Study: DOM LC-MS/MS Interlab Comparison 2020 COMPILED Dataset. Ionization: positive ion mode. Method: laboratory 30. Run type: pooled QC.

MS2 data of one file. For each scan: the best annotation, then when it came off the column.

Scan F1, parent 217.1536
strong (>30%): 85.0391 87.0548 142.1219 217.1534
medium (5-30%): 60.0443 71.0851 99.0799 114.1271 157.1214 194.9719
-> Level 3: related to the [M+NH4]+ ion of prima-1, O=C1C2CCN(CC2)C1(CO)CO, with +CH2 (+14.0157 Da). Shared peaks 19, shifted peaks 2. Ion C10H21N2O3+, neutral C10H17NO3. The link is tentative. Elutes at 4.8 min.
Peak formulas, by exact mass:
- 217.1534 C10H21N2O3+ (precursor)
- 157.1214 C9H17O2+ (loss of CH4N2O)
- 142.1219 C8H16NO+ (loss of C2H5NO2)
- 114.1271 C7H16N+
- 99.0799 C6H11O+
- 87.0548 C3H7N2O+
- 85.0391 C3H5N2O+
- 71.0851 C5H11+
- 60.0443 C2H6NO+

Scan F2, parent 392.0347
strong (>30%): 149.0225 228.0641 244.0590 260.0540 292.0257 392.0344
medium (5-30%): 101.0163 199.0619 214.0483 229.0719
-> Likely formula C16H13N3O5S2 ([M+H]+, ion C16H14N3O5S2+). Class: Benzene and substituted derivatives. Elutes at 5.0 min.
Peak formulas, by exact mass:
- 392.0344 C16H14N3O5S2+ (precursor)
- 292.0257 C13H10NO5S+
- 244.0590 C13H10NO4+
- 229.0719 C13H11NO3+•
- 228.0641 C13H10NO3+
- 149.0225 C8H5O3+
- 101.0163 C3H5N2S+

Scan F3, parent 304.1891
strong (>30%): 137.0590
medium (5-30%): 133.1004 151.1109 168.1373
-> Ion formula C18H26NO3+; adduct and structure open. Class: Phenols. Elutes at 5.6 min.
Peak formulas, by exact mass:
- 168.1373 C10H18NO+
- 151.1109 C10H15O+
- 137.0590 C8H9O2+
- 133.1004 C10H13+

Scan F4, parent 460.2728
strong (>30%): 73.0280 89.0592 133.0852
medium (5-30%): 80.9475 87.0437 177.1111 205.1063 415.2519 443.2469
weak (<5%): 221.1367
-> Likely formula C19H38O11 ([M+NH4]+, ion C19H42NO11+). Elutes at 4.3 min.
Peak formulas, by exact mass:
- 443.2469 C19H39O11+ (loss of NH3)
- 415.2519 C18H39O10+ (loss of CH3NO)
- 221.1367 C10H21O5+
- 205.1063 C9H17O5+
- 177.1111 C8H17O4+
- 133.0852 C6H13O3+
- 89.0592 C4H9O2+
- 87.0437 C4H7O2+
- 73.0280 C3H5O2+
Chance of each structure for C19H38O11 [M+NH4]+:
- 0.21 O=COCCOCCOCCOCCOCCOCCOCCOCCOCCO (in silico)
- 0.79 something else

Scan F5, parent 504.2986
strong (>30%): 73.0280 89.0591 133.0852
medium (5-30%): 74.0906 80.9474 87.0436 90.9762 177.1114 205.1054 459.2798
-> Likely formula C21H42O12 ([M+NH4]+, ion C21H46NO12+). Class: Carboxylic acids and derivatives. Elutes at 4.4 min.
Peak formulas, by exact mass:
- 205.1054 C9H17O5+
- 177.1114 C8H17O4+
- 133.0852 C6H13O3+
- 89.0591 C4H9O2+
- 87.0436 C4H7O2+
- 73.0280 C3H5O2+

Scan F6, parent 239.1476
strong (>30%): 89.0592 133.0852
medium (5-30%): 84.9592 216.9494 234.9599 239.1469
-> Ion formula C10H23O6+; adduct and structure open. Class: Organooxygen compounds. Possibly formed in the source. Elutes at 2.3 min.
Peak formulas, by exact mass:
- 239.1469 C10H23O6+ (precursor)
- 133.0852 C6H13O3+
- 89.0592 C4H9O2+

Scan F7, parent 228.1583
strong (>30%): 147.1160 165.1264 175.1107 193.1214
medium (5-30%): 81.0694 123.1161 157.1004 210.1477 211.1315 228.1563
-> Level 3: related to the [M+H]+ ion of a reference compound, NC(CCCCCC(=O)O)CCCCC(=O)O, with -H2O (-18.0106 Da). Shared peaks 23, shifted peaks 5. That gives C12H22NO3+. Treat the relationship as a lead only. Elutes at 5.1 min.
Peak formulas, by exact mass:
- 228.1563 C12H22NO3+ (precursor)
- 211.1315 C12H19O3+ (loss of NH3)
- 193.1214 C12H17O2+ (loss of H2O + NH3)
- 175.1107 C12H15O+ (loss of 2 H2O + NH3)
- 165.1264 C11H17O+ (loss of CH5NO2)
- 157.1004 C12H13+ (loss of H9NO3)
- 147.1160 C11H15+ (loss of CH7NO3)
- 123.1161 C9H15+
- 81.0694 C6H9+

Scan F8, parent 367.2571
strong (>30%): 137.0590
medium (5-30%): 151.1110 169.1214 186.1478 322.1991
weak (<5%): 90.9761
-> Ion formula C20H35N2O4+; adduct and structure open. Elutes at 5.9 min.
Peak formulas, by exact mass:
- 322.1991 C18H28NO4+ (loss of C2H7N)
- 186.1478 C10H20NO2+
- 169.1214 C10H17O2+
- 151.1110 C10H15O+
- 137.0590 C8H9O2+

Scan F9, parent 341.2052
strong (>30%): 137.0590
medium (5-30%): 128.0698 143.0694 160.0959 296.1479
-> Ion formula probably C17H29N2O5+. Elutes at 4.7 min.
Peak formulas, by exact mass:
- 296.1479 C15H22NO5+ (loss of C2H7N)
- 160.0959 C7H14NO3+
- 143.0694 C7H11O3+
- 137.0590 C8H9O2+
- 128.0698 C6H10NO2+

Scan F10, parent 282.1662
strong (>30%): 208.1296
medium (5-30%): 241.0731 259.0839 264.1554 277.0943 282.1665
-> Ion formula C13H25NNaO4+; adduct and structure open. Another ion of the same compound would help confirm this. Elutes at 5.7 min.
Peak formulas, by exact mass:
- 282.1665 C13H25NNaO4+ (precursor)
- 264.1554 C13H23NNaO3+ (loss of H2O)
- 208.1296 C10H19NNaO2+ (loss of C3H6O2)

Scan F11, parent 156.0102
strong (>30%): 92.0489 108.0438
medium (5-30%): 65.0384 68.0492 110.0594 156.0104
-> Ion formula C6H6NO2S+; adduct and structure open. Class: Benzene and substituted derivatives. Elutes at 2.8 min.
Peak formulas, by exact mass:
- 156.0104 C6H6NO2S+ (precursor)
- 108.0438 C6H6NO+ (loss of OS)
- 92.0489 C6H6N+ (loss of O2S)
- 68.0492 C4H6N+ (loss of C2O2S)
- 65.0384 C5H5+ (loss of CHNO2S)

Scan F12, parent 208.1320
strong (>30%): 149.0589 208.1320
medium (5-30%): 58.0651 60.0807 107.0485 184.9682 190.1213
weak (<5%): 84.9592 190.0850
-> Ion formula C12H18NO2+; adduct and structure open. Elutes at 0.7 min.
Peak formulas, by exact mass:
- 208.1320 C12H18NO2+ (precursor)
- 190.1213 C12H16NO+ (loss of H2O)
- 149.0589 C9H9O2+ (loss of C3H9N)
- 107.0485 C7H7O+
- 60.0807 C3H10N+
- 58.0651 C3H8N+

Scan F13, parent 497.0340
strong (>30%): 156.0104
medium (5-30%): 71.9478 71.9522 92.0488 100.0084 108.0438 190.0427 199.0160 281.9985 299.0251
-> Likely formula C17H16N6O6S3 ([M+H]+, ion C17H17N6O6S3+). Class: Benzene and substituted derivatives. Elutes at 5.3 min.
Peak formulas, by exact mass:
- 299.0251 C10H11N4O3S2+
- 190.0427 C9H8N3S+
- 156.0104 C6H6NO2S+
- 108.0438 C6H6NO+
- 92.0488 C6H6N+

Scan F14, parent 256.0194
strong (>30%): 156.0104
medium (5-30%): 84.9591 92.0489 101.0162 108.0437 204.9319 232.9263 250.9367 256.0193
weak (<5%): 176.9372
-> Sulfathiazole, Nc1ccc(S(=O)(=O)Nc2nccs2)cc1 or a close isomer (C9H9N3O2S2, [M+H]+). Class: Benzene and substituted derivatives. Elutes at 2.7 min.
Peak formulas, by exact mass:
- 256.0193 C9H10N3O2S2+ (precursor)
- 156.0104 C6H6NO2S+
- 108.0437 C6H6NO+
- 101.0162 C3H5N2S+
- 92.0489 C6H6N+
Chance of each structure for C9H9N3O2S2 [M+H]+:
- 0.45 Sulfathiazole, Nc1ccc(S(=O)(=O)Nc2nccs2)cc1
- 0.55 something else

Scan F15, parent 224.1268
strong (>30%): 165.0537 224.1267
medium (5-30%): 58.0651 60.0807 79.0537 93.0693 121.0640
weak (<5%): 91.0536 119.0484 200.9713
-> Ion formula C12H18NO3+; adduct and structure open. Elutes at 0.2 min.
Peak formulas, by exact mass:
- 224.1267 C12H18NO3+ (precursor)
- 165.0537 C9H9O3+ (loss of C3H9N)
- 121.0640 C8H9O+
- 119.0484 C8H7O+
- 93.0693 C7H9+
- 91.0536 C7H7+
- 79.0537 C6H7+
- 60.0807 C3H10N+
- 58.0651 C3H8N+

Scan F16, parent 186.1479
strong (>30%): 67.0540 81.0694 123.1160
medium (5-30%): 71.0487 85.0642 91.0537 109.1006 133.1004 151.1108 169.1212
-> Ion formula C10H20NO2+; adduct and structure open. Elutes at 5.0 min.
Peak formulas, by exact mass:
- 169.1212 C10H17O2+ (loss of NH3)
- 151.1108 C10H15O+ (loss of H2O + NH3)
- 133.1004 C10H13+ (loss of 2 H2O + NH3)
- 123.1160 C9H15+ (loss of CH5NO2)
- 109.1006 C8H13+ (loss of C2H7NO2)
- 91.0537 C7H7+ (loss of C3H13NO2)
- 85.0642 C5H9O+
- 81.0694 C6H9+
- 71.0487 C4H7O+
- 67.0540 C5H7+

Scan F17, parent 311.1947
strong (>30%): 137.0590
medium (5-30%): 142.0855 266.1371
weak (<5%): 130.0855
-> Likely formula C16H23NO4 ([M+NH4]+, ion C16H27N2O4+). Elutes at 3.6 min.
Peak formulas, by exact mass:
- 266.1371 C14H20NO4+ (loss of C2H7N)
- 142.0855 C7H12NO2+
- 137.0590 C8H9O2+
- 130.0855 C6H12NO2+

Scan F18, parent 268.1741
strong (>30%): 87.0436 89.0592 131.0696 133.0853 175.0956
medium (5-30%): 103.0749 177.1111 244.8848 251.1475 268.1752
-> Likely formula C11H22O6 ([M+NH4]+, ion C11H26NO6+). Elutes at 3.4 min.
Peak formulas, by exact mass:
- 268.1752 C11H26NO6+ (precursor)
- 251.1475 C11H23O6+ (loss of NH3)
- 177.1111 C8H17O4+ (loss of C3H9NO2)
- 175.0956 C8H15O4+ (loss of C3H11NO2)
- 133.0853 C6H13O3+
- 131.0696 C6H11O3+
- 103.0749 C5H11O2+
- 89.0592 C4H9O2+
- 87.0436 C4H7O2+
Chance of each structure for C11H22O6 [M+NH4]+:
- 0.13 COCCOCCOCCOCCOCC=O
- 0.13 methyl 3-[2-[2-(2-methoxyethoxy)ethoxy]ethoxy]propanoate, COCCOCCOCCOCCC(=O)OC
- 0.74 something else

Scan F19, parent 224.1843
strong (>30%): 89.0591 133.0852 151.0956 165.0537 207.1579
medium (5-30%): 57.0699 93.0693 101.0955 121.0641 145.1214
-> [M+NH4]+ of C10H22O4: Triethylene glycol monobutyl ether, CCCCOCCOCCOCCO. Class: Organooxygen compounds. Elutes at 5.1 min.
Peak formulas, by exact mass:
- 207.1579 C10H23O4+ (loss of NH3)
- 151.0956 C6H15O4+ (*OCCOCCOCCO)
- 145.1214 C8H17O2+ (*CCOCCOCCCC)
- 101.0955 C6H13O+ (*CCOCCCC)
- 93.0693 C7H9+
- 89.0591 C4H9O2+ (*CCOCCO)
- 57.0699 C4H9+ (*CCCC)
Chance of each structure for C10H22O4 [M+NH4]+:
- 0.95 Triethylene glycol monobutyl ether, CCCCOCCOCCOCCO
- 0.05 something else

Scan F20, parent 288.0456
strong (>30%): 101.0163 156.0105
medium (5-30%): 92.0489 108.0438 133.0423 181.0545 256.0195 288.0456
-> Likely formula C10H13N3O3S2 ([M+H]+, ion C10H14N3O3S2+). Class: Benzene and substituted derivatives. Elutes at 3.3 min.
Peak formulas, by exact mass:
- 288.0456 C10H14N3O3S2+ (precursor)
- 256.0195 C9H10N3O2S2+ (loss of CH4O)
- 181.0545 C9H11NOS+•
- 156.0105 C6H6NO2S+
- 133.0423 C4H9N2OS+
- 108.0438 C6H6NO+
- 101.0163 C3H5N2S+
- 92.0489 C6H6N+

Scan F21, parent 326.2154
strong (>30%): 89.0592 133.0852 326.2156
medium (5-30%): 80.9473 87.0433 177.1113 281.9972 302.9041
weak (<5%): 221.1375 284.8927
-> Likely formula C14H28O7 ([M+NH4]+, ion C14H32NO7+). Elutes at 3.8 min.
Peak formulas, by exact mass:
- 326.2156 C14H32NO7+ (precursor)
- 221.1375 C10H21O5+
- 177.1113 C8H17O4+
- 133.0852 C6H13O3+
- 89.0592 C4H9O2+
- 87.0433 C4H7O2+
Chance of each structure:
- 0.45 21-Crown-7, C1COCCOCCOCCOCCOCCOCCO1 as [M+NH4]+
- 0.12 C=COCCOCCOCCOCCOCCOCCO as [M+NH4]+
- 0.07 2-methyl-1,3,6,9,12,15,18-heptaoxacycloicosane, CC1OCCOCCOCCOCCOCCOCCO1 as [M+NH4]+
- 0.03 NCCOCCOCCOCCOCCOCCOCCO as [M+H]+
- 0.33 something else

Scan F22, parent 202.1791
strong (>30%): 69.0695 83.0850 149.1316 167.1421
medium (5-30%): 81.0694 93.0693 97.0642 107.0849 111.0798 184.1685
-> Ion formula C11H24NO2+; adduct and structure open. Elutes at 5.6 min.
Peak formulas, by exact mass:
- 184.1685 C11H22NO+ (loss of H2O)
- 167.1421 C11H19O+ (loss of H2O + NH3)
- 149.1316 C11H17+ (loss of 2 H2O + NH3)
- 111.0798 C7H11O+ (loss of C4H13NO)
- 107.0849 C8H11+ (loss of C3H13NO2)
- 97.0642 C6H9O+
- 93.0693 C7H9+
- 83.0850 C6H11+
- 81.0694 C6H9+
- 69.0695 C5H9+

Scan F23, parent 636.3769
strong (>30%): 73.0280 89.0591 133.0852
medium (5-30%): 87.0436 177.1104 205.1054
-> Likely formula C27H54O15 ([M+NH4]+, ion C27H58NO15+). Class: Carboxylic acids and derivatives. Elutes at 4.9 min.
Peak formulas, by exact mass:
- 205.1054 C9H17O5+
- 177.1104 C8H17O4+
- 133.0852 C6H13O3+
- 89.0591 C4H9O2+
- 87.0436 C4H7O2+
- 73.0280 C3H5O2+
Chance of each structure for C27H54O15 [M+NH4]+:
- 0.16 O=C(O)CCOCCOCCOCCOCCOCCOCCOCCOCCOCCOCCOCCOCCO
- 0.11 O=COCCOCCOCCOCCOCCOCCOCCOCCOCCOCCOCCOCCOCCO (in silico)
- 0.07 COC(=O)COCCOCCOCCOCCOCCOCCOCCOCCOCCOCCOCCOCCO
- 0.66 something else

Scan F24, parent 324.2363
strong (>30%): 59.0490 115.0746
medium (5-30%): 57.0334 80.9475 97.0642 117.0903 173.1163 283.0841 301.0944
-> Likely formula C15H30O6 ([M+NH4]+, ion C15H34NO6+). Elutes at 5.3 min.
Peak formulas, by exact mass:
- 173.1163 C9H17O3+
- 117.0903 C6H13O2+
- 115.0746 C6H11O2+
- 97.0642 C6H9O+
- 59.0490 C3H7O+
- 57.0334 C3H5O+

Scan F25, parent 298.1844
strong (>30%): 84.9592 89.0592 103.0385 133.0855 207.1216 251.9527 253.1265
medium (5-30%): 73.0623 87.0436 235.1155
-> Likely formula C12H24O7 ([M+NH4]+, ion C12H28NO7+). Elutes at 2.4 min.
Peak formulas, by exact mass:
- 253.1265 C10H21O7+ (loss of C2H7N)
- 235.1155 C10H19O6+ (loss of C2H9NO)
- 207.1216 C9H19O5+ (loss of C3H9NO2)
- 133.0855 C6H13O3+
- 103.0385 C4H7O3+
- 89.0592 C4H9O2+
- 87.0436 C4H7O2+
Chance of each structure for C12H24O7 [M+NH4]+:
- 0.48 CCOC(=O)COCCOCCOCCOCCO
- 0.52 something else

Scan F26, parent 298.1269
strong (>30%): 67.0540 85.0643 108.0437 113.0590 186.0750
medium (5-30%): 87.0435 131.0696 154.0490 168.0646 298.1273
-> Ion formula C14H20NO6+; adduct and structure open. Elutes at 3.2 min.
Peak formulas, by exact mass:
- 298.1273 C14H20NO6+ (precursor)
- 186.0750 C8H12NO4+
- 168.0646 C8H10NO3+
- 154.0490 C7H8NO3+
- 131.0696 C6H11O3+
- 113.0590 C6H9O2+
- 108.0437 C6H6NO+
- 87.0435 C4H7O2+
- 85.0643 C5H9O+
- 67.0540 C5H7+

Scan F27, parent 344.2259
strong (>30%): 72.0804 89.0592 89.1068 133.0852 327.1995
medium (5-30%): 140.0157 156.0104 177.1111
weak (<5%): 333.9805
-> Ion formula C14H34NO8+; adduct and structure open. Class: Organooxygen compounds. Elutes at 2.9 min.
Peak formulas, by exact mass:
- 327.1995 C14H31O8+ (loss of NH3)
- 177.1111 C8H17O4+
- 133.0852 C6H13O3+
- 89.0592 C4H9O2+

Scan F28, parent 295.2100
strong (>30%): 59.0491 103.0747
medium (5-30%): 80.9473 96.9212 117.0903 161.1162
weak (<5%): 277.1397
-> Likely formula C14H30O6 ([M+H]+, ion C14H31O6+). Class: Organooxygen compounds. Elutes at 4.6 min.
Peak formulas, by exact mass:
- 161.1162 C8H17O3+
- 117.0903 C6H13O2+
- 103.0747 C5H11O2+
- 59.0491 C3H7O+
Chance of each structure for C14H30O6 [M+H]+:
- 0.13 CC(O)COC(C)COC(C)COC(C)COCCO (in silico)
- 0.87 something else

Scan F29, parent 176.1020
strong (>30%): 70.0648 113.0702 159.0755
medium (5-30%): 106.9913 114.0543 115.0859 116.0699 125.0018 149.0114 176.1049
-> Likely formula C6H13N3O3 ([M+H]+, ion C6H14N3O3+). Elutes at 0.7 min.
Peak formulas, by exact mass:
- 159.0755 C6H11N2O3+ (loss of NH3)
- 116.0699 C5H10NO2+ (loss of CH4N2O)
- 115.0859 C5H11N2O+ (loss of CH3NO2)
- 114.0543 C5H8NO2+ (loss of CH6N2O)
- 113.0702 C5H9N2O+ (loss of CH5NO2)
- 70.0648 C4H8N+
Chance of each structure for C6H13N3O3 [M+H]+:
- 0.14 Citrulline, NC(=O)NCCCC(N)C(=O)O
- 0.86 something else

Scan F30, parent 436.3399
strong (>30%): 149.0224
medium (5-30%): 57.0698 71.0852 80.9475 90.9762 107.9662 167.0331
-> Likely formula C26H42O4 ([M+NH4]+, ion C26H46NO4+). Class: Benzene and substituted derivatives. Elutes at 0.3 min.
Peak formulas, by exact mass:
- 167.0331 C8H7O4+
- 149.0224 C8H5O3+
- 71.0852 C5H11+
- 57.0698 C4H9+
Chance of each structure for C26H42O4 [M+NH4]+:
- 0.11 Dinonyl phthalate, CCCCCCCCCOC(=O)c1ccccc1C(=O)OCCCCCCCCC
- 0.05 Octyl decyl phthalate, CCCCCCCCCCOC(=O)c1ccccc1C(=O)OCCCCCCCC
- 0.04 1-O-heptyl 2-O-undecyl benzene-1,2-dicarboxylate, CCCCCCCCCCCOC(=O)c1ccccc1C(=O)OCCCCCCC
- 0.03 bis(2-ethylheptyl) benzene-1,2-dicarboxylate, CCCCCC(CC)COC(=O)c1ccccc1C(=O)OCC(CC)CCCCC
- 0.77 something else

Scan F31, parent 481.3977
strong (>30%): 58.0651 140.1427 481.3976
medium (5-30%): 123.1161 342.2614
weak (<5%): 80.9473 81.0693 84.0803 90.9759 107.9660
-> C28H52N2O4, seen as [M+H]+. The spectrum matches Bis(2,2,6,6-tetramethyl-4-piperidyl)sebacate, C(CCCCCCC(=O)OC1CC(C)(C)NC(C)(C)C1)CC(=O)OC1CC(C)(C)NC(C)(C)C1 (MSI level 2). Elutes at 5.8 min.
Peak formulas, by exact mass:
- 481.3976 C28H53N2O4+ (precursor)
- 342.2614 C19H36NO4+ (*OC(=O)CCCCCCCCC(=O)OC1CC(C)(C)NC(C)(C)C1)
- 140.1427 C9H18N+ (*C1CC(C)(C)NC(C)(C)C1)
- 123.1161 C9H15+
- 84.0803 C5H10N+ tetrahydropyridinium (piperidine type)
- 81.0693 C6H9+
- 58.0651 C3H8N+

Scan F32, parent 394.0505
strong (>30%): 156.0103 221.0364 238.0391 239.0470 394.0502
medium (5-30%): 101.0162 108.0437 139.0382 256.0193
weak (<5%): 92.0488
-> Ion C16H16N3O5S2+; neutral C16H15N3O5S2, RDBE 11; structure open. Elutes at 4.2 min.
Peak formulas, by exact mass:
- 394.0502 C16H16N3O5S2+ (precursor)
- 256.0193 C9H10N3O2S2+
- 239.0470 C10H11N2O3S+
- 238.0391 C10H10N2O3S+•
- 221.0364 C10H9N2O2S+
- 156.0103 C6H6NO2S+
- 139.0382 C7H7O3+
- 108.0437 C6H6NO+
- 101.0162 C3H5N2S+
- 92.0488 C6H6N+

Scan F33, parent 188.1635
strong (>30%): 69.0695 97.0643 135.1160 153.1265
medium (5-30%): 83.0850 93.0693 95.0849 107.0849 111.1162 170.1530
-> Ion formula C10H22NO2+; adduct and structure open. Elutes at 4.8 min.
Peak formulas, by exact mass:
- 170.1530 C10H20NO+ (loss of H2O)
- 153.1265 C10H17O+ (loss of H2O + NH3)
- 135.1160 C10H15+ (loss of 2 H2O + NH3)
- 111.1162 C8H15+ (loss of C2H7NO2)
- 107.0849 C8H11+ (loss of C2H11NO2)
- 97.0643 C6H9O+ (loss of C4H13NO)
- 95.0849 C7H11+ (loss of C3H11NO2)
- 93.0693 C7H9+ (loss of C3H13NO2)
- 83.0850 C6H11+
- 69.0695 C5H9+
